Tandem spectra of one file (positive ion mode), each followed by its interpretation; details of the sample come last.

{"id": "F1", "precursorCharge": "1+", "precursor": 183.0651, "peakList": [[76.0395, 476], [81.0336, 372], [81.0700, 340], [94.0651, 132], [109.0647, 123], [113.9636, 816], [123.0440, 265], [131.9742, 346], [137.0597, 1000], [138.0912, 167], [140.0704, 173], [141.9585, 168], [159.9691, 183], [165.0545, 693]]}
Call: Composition C9H11O4+; not identified further. May be an in-source fragment. Confidence 1.00. Eluted at 0.8 min.
Assigned peaks: m/z 81.0336 C5H5O+ | m/z 81.0700 C6H9+ | m/z 109.0647 C7H9O+ (C2H2O3 lost) | m/z 123.0440 C7H7O2+ (C2H4O2 lost) | m/z 137.0597 C8H9O2+ (CH2O2 lost) | m/z 165.0545 C9H9O3+ (H2O lost)

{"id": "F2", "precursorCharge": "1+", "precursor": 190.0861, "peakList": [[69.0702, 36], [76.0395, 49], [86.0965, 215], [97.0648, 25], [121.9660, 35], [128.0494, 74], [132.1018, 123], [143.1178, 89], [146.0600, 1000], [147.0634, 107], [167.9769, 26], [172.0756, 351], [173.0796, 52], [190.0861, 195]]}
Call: Likely formula C11H11NO2 ([M+H]+, ion C11H12NO2+). Confidence 0.85. Eluted at 0.8 min.
Assigned peaks: m/z 76.0395 C2H6NO2+ | m/z 128.0494 C9H6N+ (C2H6O2 lost) | m/z 146.0600 C9H8NO+ (C2H4O lost) | m/z 172.0756 C11H10NO+ (H2O lost) | m/z 190.0861 C11H12NO2+ (precursor)

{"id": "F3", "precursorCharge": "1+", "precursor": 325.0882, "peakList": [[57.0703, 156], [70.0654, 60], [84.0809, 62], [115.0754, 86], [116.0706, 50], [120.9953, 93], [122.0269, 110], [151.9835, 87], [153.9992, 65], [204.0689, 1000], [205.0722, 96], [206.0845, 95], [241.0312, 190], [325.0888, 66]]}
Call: Likely formula C11H20N2O5S2 ([M+H]+, ion C11H21N2O5S2+). Class: Carboxylic acids and derivatives. Confidence 0.97. Eluted at 0.8 min.
Assigned peaks: m/z 57.0703 C4H9+ | m/z 70.0654 C4H8N+ | m/z 84.0809 C5H10N+ | m/z 115.0754 C6H11O2+ | m/z 116.0706 C5H10NO2+ | m/z 120.9953 C3H5O3S+ | m/z 122.0269 C3H8NO2S+ | m/z 151.9835 C3H6NO2S2+ | m/z 153.9992 C3H8NO2S2+ | m/z 204.0689 C8H14NO3S+ | m/z 206.0845 C8H16NO3S+ | m/z 241.0312 C6H13N2O4S2+ (C5H8O lost) | m/z 325.0888 C11H21N2O5S2+ (precursor)
Ranked candidates for C11H20N2O5S2 [M+H]+: CCCCC(=O)NC(CSSCC(N)C(=O)O)C(=O)O (in silico) 22% | not listed 78%

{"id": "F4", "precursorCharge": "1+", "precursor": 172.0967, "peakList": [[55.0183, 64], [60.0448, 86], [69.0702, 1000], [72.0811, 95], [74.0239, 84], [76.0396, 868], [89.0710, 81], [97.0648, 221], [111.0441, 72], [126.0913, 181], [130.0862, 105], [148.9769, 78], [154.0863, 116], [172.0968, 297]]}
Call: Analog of 3,4,5,6-Tetrahydrohippuric acid (O=C(O)C=NC(=O)C1CCCCC1); mass difference -12.0000, -C. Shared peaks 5, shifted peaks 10. Formula C8H13NO3, [M+H]+. The formula is firmer than the structure. Eluted at 0.9 min.
Assigned peaks: m/z 69.0702 C5H9+ | m/z 72.0811 C4H10N+ | m/z 74.0239 C2H4NO2+ (C6H10O lost) | m/z 76.0396 C2H6NO2+ (C6H8O lost) | m/z 97.0648 C6H9O+ (C2H5NO2 lost) | m/z 126.0913 C7H12NO+ (CH2O2 lost) | m/z 130.0862 C6H12NO2+ (C2H2O lost) | m/z 154.0863 C8H12NO2+ (H2O lost) | m/z 172.0968 C8H14NO3+ (precursor)

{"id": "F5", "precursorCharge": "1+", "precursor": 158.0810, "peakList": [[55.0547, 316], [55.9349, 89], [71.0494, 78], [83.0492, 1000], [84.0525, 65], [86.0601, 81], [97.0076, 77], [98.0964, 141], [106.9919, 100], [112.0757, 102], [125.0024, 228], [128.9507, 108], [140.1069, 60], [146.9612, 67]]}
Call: Likely formula C7H11NO3 ([M+H]+, ion C7H12NO3+). Confidence 0.93. Eluted at 0.9 min.
Assigned peaks: m/z 55.0547 C4H7+ | m/z 71.0494 C4H7O+ (C3H5NO2 lost) | m/z 83.0492 C5H7O+ (C2H5NO2 lost) | m/z 86.0601 C4H8NO+ (C3H4O2 lost) | m/z 112.0757 C6H10NO+ (CH2O2 lost)
Ranked candidates for C7H11NO3 [M+H]+: CC(C)=CC(=O)NCC(=O)O 6% | Tiglylglycine, CC=C(C)C(=O)NCC(=O)O 6% | not listed 88%

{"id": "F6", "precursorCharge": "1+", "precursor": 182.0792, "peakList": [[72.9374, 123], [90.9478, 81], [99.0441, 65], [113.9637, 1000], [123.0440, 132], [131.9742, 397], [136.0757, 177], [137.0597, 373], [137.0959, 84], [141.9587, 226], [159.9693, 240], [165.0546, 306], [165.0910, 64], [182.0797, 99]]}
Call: Unassigned. Eluted at 0.9 min.

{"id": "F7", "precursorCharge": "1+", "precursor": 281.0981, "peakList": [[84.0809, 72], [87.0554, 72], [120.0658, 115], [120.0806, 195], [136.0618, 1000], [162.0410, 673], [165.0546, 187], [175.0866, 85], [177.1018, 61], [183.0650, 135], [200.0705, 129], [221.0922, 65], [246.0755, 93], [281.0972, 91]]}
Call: Likely formula C10H12N6O4 ([M+H]+, ion C10H13N6O4+). Confidence 0.96. Eluted at 1.0 min.
Assigned peaks: m/z 84.0809 C5H10N+ | m/z 87.0554 C3H7N2O+ | m/z 120.0658 C4H10NO3+ | m/z 136.0618 C5H6N5+ | m/z 162.0410 C6H4N5O+ | m/z 281.0972 C10H13N6O4+ (precursor)
Ranked candidates for C10H12N6O4 [M+H]+: 3-hydroxy-2-(7H-purin-6-ylcarbamoylamino)butanoic acid, CC(O)C(NC(=O)Nc1ncnc2nc[nH]c12)C(=O)O 47% | not listed 53%

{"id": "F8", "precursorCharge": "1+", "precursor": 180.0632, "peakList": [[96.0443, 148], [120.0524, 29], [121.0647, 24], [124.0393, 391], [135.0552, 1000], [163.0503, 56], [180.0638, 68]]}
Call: Unassigned. Eluted at 1.0 min.

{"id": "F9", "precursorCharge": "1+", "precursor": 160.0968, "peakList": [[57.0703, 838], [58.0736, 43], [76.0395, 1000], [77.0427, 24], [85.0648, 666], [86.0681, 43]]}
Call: Composition C7H14NO3+; not identified further. Class: Carboxylic acids and derivatives. Confidence 1.00. Eluted at 1.1 min.
Assigned peaks: m/z 57.0703 C4H9+ | m/z 76.0395 C2H6NO2+ (C5H8O lost) | m/z 85.0648 C5H9O+ (C2H5NO2 lost)

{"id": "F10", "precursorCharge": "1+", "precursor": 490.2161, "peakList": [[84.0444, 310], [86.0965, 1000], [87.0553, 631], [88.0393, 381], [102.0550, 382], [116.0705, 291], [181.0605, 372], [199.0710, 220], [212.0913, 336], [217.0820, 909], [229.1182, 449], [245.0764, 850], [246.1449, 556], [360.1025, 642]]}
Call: Likely formula C19H31N5O10 ([M+H]+, ion C19H32N5O10+). Class: Polypeptides. Confidence 0.98. Eluted at 1.1 min.
Assigned peaks: m/z 84.0444 C4H6NO+ | m/z 86.0965 C5H12N+ | m/z 87.0553 C3H7N2O+ | m/z 88.0393 C3H6NO2+ | m/z 102.0550 C4H8NO2+ | m/z 116.0705 C5H10NO2+ | m/z 181.0605 C8H9N2O3+ | m/z 199.0710 C8H11N2O4+ | m/z 212.0913 C10H14NO4+ | m/z 217.0820 C8H13N2O5+ | m/z 229.1182 C10H17N2O4+ | m/z 245.0764 C9H13N2O6+ | m/z 246.1449 C10H20N3O4+ | m/z 360.1025 C13H18N3O9+

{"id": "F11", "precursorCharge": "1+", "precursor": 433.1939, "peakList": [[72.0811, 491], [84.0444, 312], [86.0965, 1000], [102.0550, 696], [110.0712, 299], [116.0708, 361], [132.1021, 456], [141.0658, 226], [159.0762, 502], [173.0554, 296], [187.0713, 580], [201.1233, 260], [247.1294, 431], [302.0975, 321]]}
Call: Likely formula C17H28N4O9 ([M+H]+, ion C17H29N4O9+). Class: Polypeptides. Confidence 0.97. Eluted at 1.2 min.
Assigned peaks: m/z 72.0811 C4H10N+ | m/z 84.0444 C4H6NO+ | m/z 86.0965 C5H12N+ | m/z 102.0550 C4H8NO2+ | m/z 110.0712 C5H8N3+ | m/z 116.0708 C5H10NO2+ | m/z 132.1021 C6H14NO2+ | m/z 141.0658 C6H9N2O2+ | m/z 159.0762 C6H11N2O3+ | m/z 173.0554 C6H9N2O4+ | m/z 187.0713 C7H11N2O4+ | m/z 201.1233 C9H17N2O3+ | m/z 247.1294 C10H19N2O5+ | m/z 302.0975 C11H16N3O7+

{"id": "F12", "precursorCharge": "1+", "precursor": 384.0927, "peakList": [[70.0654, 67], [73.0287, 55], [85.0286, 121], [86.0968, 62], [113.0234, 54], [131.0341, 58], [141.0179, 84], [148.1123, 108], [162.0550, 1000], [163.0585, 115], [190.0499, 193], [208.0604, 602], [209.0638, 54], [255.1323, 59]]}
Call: Likely formula C16H17NO10 ([M+H]+, ion C16H18NO10+). Class: Organooxygen compounds. Confidence 0.97. Eluted at 1.2 min.
Assigned peaks: m/z 70.0654 C4H8N+ | m/z 73.0287 C3H5O2+ | m/z 85.0286 C4H5O2+ | m/z 86.0968 C5H12N+ | m/z 113.0234 C5H5O3+ | m/z 131.0341 C5H7O4+ | m/z 141.0179 C6H5O4+ | m/z 148.1123 C10H14N+ | m/z 162.0550 C9H8NO2+ | m/z 190.0499 C10H8NO3+ | m/z 208.0604 C10H10NO4+

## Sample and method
Sample origin: Mus musculus
Acquired on: Q Exactive
Study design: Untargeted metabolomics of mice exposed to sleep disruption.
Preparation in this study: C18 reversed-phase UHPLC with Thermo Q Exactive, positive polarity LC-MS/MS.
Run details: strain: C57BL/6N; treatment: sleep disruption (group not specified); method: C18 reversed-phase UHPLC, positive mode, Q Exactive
Dataset: ONR MouseStudy
